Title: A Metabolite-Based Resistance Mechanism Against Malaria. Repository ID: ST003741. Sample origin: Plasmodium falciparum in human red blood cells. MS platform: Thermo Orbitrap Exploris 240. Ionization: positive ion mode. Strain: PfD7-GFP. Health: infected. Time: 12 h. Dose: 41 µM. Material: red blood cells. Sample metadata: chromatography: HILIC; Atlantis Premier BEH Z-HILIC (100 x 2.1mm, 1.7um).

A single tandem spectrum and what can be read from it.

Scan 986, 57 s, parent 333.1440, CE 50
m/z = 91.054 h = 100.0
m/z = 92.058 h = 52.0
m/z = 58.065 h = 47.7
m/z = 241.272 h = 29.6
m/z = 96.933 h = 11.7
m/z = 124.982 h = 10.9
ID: Composition C17H21N2O5+; not identified further. Another ion of the same compound would help confirm this. (p = 0.94).
Peak formulas, by exact mass: 91.054: C7H7+ | 58.065: C3H8N+
